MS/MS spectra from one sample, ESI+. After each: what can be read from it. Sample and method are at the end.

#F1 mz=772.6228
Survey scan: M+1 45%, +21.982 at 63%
# faint, below 5%
772.6270 [C44H87NO7P+ precursor] / 60.0810 / 104.1071
# moderate, 5-20%
86.0965 [C5H12N+] / 125.0000 [C2H6O4P+]
# intense, above 20% of base peak
184.0735 [C5H15NO4P+]
Call: [M+H]+ of PC O-36:2, C44H86NO7P (rule-based lipid annotation). Sum composition; the individual chains are not resolved. Observed at 1159 s. Energy setting: 32.

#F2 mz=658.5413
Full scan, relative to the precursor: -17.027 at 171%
# moderate, 5-20%
91.0547 [C7H7+] / 71.0854 [C5H11+] / 81.0699 [C6H9+] / 57.0701 [C4H9+] / 385.2761 / 95.0851 [C7H11+] / 109.1007 [C8H13+] / 85.1012 [C6H13+] / 131.0847 [C10H11+] / 311.2321 / 93.0692 [C7H9+] / 293.2276 [C22H29+] / 133.1008 [C10H13+]
# intense, above 20% of base peak
313.2744 [C19H37O3+]
Call: Likely formula C41H68O5 ([M+NH4]+, ion C41H72NO5+). Likely class: Glycerolipids. (p = 1.00). Observed at 1158 s. Energy setting: 32.

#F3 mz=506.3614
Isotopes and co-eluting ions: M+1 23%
# faint, below 5%
181.0254 [C5H10O5P+] / 57.0701 [C4H9+] / 71.0856 [C5H11+] / 95.0858 [C7H11+] / 85.1008 / 311.2934 / 136.9998
# moderate, 5-20%
124.9999 [C2H6O4P+] / 447.2866 [C23H44O6P+ (loss of C3H9N)] / 184.0737 [C5H15NO4P+] / 71.0731
# intense, above 20% of base peak
506.3607 [C26H53NO6P+ precursor] / 86.0964 [C5H12N+] / 163.0155 [C5H8O4P+]
Call: The ion is C26H53NO6P+. Likely class: Glycerophospholipids. (p = 1.00). Observed at 1158 s. Energy setting: 32.

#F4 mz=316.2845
# moderate, 5-20%
70.0654 [C4H8N+] / 71.0857 [C5H11+] / 298.3148 / 218.8893 / 85.1011 [C6H13+] / 216.8701 / 200.8773 / 288.8773 / 102.0913 [C5H12NO+] / 134.0814 [C5H12NO3+] / 79.0741
# intense, above 20% of base peak
106.0864 [C4H12NO2+] / 88.0758 [C4H10NO+] / 57.0701 [C4H9+]
Call: The ion is C18H38NO3+. (p = 1.00). Observed at 1160 s. Energy setting: 32.
Candidates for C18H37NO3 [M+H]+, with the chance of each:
N,N-bis(2-hydroxyethyl)tetradecanamide, CCCCCCCCCCCCCC(=O)N(CCO)CCO (25%)
something else (75%)

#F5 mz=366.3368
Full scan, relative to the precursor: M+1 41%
# moderate, 5-20%
67.0546 [C5H7+] / 203.8737 / 338.9347 / 221.8838 / 319.9228 / 69.0698 [C5H9+] / 218.8675 / 109.1012 [C8H13+]
# intense, above 20% of base peak
307.2632 [C20H35O2+ (loss of C3H9N)] / 366.3381 [C23H44NO2+ precursor] / 337.9325 / 219.8686 / 95.0856 [C7H11+] / 81.0699 [C6H9+]
Call: Likely formula C23H44NO2 ([M]+, ion C23H44NO2+). (p = 0.94). Observed at 1159 s. Energy setting: 32.

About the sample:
Organism: Homo sapiens
Mass spectrometer: Thermo Q Exactive HF-X Orbitrap
Study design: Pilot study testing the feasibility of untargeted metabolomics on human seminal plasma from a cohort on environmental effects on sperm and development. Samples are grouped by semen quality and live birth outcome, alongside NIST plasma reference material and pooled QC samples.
Run type: standard
Material: NIST SRM 1950 blood plasma
Sample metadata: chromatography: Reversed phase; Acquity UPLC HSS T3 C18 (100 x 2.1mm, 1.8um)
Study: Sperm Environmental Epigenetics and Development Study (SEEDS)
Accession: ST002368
